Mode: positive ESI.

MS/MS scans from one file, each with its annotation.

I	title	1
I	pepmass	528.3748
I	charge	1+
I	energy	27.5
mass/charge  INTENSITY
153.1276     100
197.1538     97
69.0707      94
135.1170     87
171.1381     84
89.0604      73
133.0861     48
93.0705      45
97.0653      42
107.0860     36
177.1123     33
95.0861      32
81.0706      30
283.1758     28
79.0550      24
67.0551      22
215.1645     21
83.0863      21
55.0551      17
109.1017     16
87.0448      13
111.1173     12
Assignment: Likely formula C25H50O10 ([M+NH4]+, ion C25H54NO10+).
Structure candidates for C25H50O10 [M+NH4]+, most likely first: 12% COC(=O)CCCCCCCCCOCCOCCOCCOCCOCCOCCOCCO (in silico); 88% none of these
Annotated peaks: 55.0551 = C4H7+; 67.0551 = C5H7+; 69.0707 = C5H9+; 79.0550 = C6H7+; 81.0706 = C6H9+; 83.0863 = C6H11+; 87.0448 = C4H7O2+; 89.0604 = C4H9O2+; 93.0705 = C7H9+; 95.0861 = C7H11+; 97.0653 = C6H9O+; 107.0860 = C8H11+; 109.1017 = C8H13+; 111.1173 = C8H15+; 133.0861 = C6H13O3+; 135.1170 = C10H15+; 153.1276 = C10H17O+; 171.1381 = C10H19O2+; 177.1123 = C8H17O4+; 197.1538 = C12H21O2+; 215.1645 = C12H23O3+; 283.1758 = C12H27O7+

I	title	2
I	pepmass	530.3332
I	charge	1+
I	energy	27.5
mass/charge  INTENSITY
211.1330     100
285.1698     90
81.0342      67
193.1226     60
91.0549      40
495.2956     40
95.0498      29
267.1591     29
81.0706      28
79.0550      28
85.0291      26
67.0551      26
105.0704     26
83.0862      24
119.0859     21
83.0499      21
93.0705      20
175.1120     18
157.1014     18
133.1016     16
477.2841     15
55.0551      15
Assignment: Likely formula C27H44O9 ([M+NH4]+, ion C27H48NO9+).
Annotated peaks: 55.0551 = C4H7+; 67.0551 = C5H7+; 79.0550 = C6H7+; 81.0342 = C5H5O+; 81.0706 = C6H9+; 83.0499 = C5H7O+; 83.0862 = C6H11+; 85.0291 = C4H5O2+; 91.0549 = C7H7+; 93.0705 = C7H9+; 95.0498 = C6H7O+; 105.0704 = C8H9+; 119.0859 = C9H11+; 133.1016 = C10H13+; 157.1014 = C12H13+; 175.1120 = C12H15O+; 193.1226 = C12H17O2+; 211.1330 = C12H19O3+; 267.1591 = C15H23O4+; 285.1698 = C15H25O5+; 477.2841 = C27H41O7+ loss of 2 H2O + NH3; 495.2956 = C27H43O8+ loss of H2O + NH3

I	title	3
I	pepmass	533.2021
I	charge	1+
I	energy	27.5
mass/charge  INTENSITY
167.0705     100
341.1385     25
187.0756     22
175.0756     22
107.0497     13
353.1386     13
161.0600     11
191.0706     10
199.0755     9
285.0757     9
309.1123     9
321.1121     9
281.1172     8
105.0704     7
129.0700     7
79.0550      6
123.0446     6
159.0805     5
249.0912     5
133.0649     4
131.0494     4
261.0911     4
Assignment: Level 3: related to the [M+H-H2O]+ ion of Dehydrodiconiferyl alcohol 4-O-beta-D-glucopyranoside, COc1cc(C2Oc3c(OC)cc(C=CCO)cc3C2CO)ccc1OC1OC(CO)C(O)C(O)C1O, with +CH2O (+30.0106 Da). (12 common, 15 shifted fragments) That gives C27H33O11+. The formula is firmer than the structure.
Annotated peaks: 105.0704 = C8H9+; 129.0700 = C10H9+; 133.0649 = C9H9O+; 159.0805 = C11H11O+; 161.0600 = C10H9O2+; 167.0705 = C9H11O3+; 175.0756 = C11H11O2+; 187.0756 = C12H11O2+; 191.0706 = C11H11O3+; 199.0755 = C13H11O2+; 249.0912 = C17H13O2+; 261.0911 = C18H13O2+; 281.1172 = C18H17O3+; 309.1123 = C19H17O4+; 321.1121 = C20H17O4+; 341.1385 = C20H21O5+ loss of C7H12O6; 353.1386 = C21H21O5+ loss of C6H12O6

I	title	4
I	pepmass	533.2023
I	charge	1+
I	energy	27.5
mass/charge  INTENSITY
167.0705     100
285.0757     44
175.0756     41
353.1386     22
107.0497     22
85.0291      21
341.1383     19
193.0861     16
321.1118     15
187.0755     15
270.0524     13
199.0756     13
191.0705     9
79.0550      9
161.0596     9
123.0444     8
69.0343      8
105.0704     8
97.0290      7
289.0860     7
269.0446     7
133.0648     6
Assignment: Composition C27H33O11+; not identified further.
Annotated peaks: 69.0343 = C4H5O+; 79.0550 = C6H7+; 85.0291 = C4H5O2+; 97.0290 = C5H5O2+; 105.0704 = C8H9+; 107.0497 = C7H7O+; 123.0444 = C7H7O2+; 133.0648 = C9H9O+; 161.0596 = C10H9O2+; 167.0705 = C9H11O3+; 175.0756 = C11H11O2+; 187.0755 = C12H11O2+; 191.0705 = C11H11O3+; 193.0861 = C11H13O3+; 199.0756 = C13H11O2+; 269.0446 = C15H9O5+; 270.0524 = C15H10O5+•; 285.0757 = C16H13O5+; 289.0860 = C19H13O3+; 321.1118 = C20H17O4+; 341.1383 = C20H21O5+ loss of C7H12O6; 353.1386 = C21H21O5+ loss of C6H12O6

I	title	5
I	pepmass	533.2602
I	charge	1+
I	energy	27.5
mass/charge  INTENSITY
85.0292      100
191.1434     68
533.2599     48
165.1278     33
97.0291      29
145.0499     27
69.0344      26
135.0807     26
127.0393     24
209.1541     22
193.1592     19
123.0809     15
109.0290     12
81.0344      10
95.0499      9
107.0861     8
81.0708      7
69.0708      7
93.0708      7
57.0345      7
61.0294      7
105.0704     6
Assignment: Composition C25H41O12+; not identified further.
Annotated peaks: 57.0345 = C3H5O+; 61.0294 = C2H5O2+; 69.0344 = C4H5O+; 69.0708 = C5H9+; 81.0344 = C5H5O+; 81.0708 = C6H9+; 85.0292 = C4H5O2+; 93.0708 = C7H9+; 95.0499 = C6H7O+; 97.0291 = C5H5O2+; 105.0704 = C8H9+; 107.0861 = C8H11+; 109.0290 = C6H5O2+; 123.0809 = C8H11O+; 127.0393 = C6H7O3+; 135.0807 = C9H11O+; 145.0499 = C6H9O4+; 165.1278 = C11H17O+; 191.1434 = C13H19O+; 193.1592 = C13H21O+; 209.1541 = C13H21O2+; 533.2599 = C25H41O12+ precursor

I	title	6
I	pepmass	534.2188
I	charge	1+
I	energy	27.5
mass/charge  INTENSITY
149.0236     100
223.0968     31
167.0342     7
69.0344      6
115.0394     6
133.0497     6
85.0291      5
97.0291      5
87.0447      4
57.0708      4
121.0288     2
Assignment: Likely formula C23H32O13 ([M+NH4]+, ion C23H36NO13+).
Annotated peaks: 57.0708 = C4H9+; 69.0344 = C4H5O+; 85.0291 = C4H5O2+; 87.0447 = C4H7O2+; 97.0291 = C5H5O2+; 115.0394 = C5H7O3+; 133.0497 = C5H9O4+; 149.0236 = C8H5O3+; 167.0342 = C8H7O4+; 223.0968 = C12H15O4+

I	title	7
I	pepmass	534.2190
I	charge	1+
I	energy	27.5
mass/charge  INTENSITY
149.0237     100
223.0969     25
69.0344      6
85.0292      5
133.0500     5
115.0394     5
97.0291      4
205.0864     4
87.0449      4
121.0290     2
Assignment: Likely formula C23H32O13 ([M+NH4]+, ion C23H36NO13+).
Annotated peaks: 69.0344 = C4H5O+; 85.0292 = C4H5O2+; 97.0291 = C5H5O2+; 115.0394 = C5H7O3+; 133.0500 = C5H9O4+; 149.0237 = C8H5O3+; 223.0969 = C12H15O4+

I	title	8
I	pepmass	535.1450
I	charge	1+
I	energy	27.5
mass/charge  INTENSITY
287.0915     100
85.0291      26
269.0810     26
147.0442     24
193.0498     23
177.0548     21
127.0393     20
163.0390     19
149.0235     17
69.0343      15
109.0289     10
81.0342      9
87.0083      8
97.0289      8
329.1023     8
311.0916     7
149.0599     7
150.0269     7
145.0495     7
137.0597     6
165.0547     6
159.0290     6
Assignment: Likely formula C25H26O13 ([M+H]+, ion C25H27O13+).
Annotated peaks: 69.0343 = C4H5O+; 81.0342 = C5H5O+; 85.0291 = C4H5O2+; 87.0083 = C3H3O3+; 97.0289 = C5H5O2+; 109.0289 = C6H5O2+; 127.0393 = C6H7O3+; 137.0597 = C8H9O2+; 145.0495 = C6H9O4+; 147.0442 = C9H7O2+; 149.0235 = C8H5O3+; 149.0599 = C9H9O2+; 159.0290 = C6H7O5+; 163.0390 = C9H7O3+; 165.0547 = C9H9O3+; 177.0548 = C10H9O3+; 193.0498 = C10H9O4+; 269.0810 = C16H13O4+; 287.0915 = C16H15O5+; 311.0916 = C18H15O5+; 329.1023 = C18H17O6+
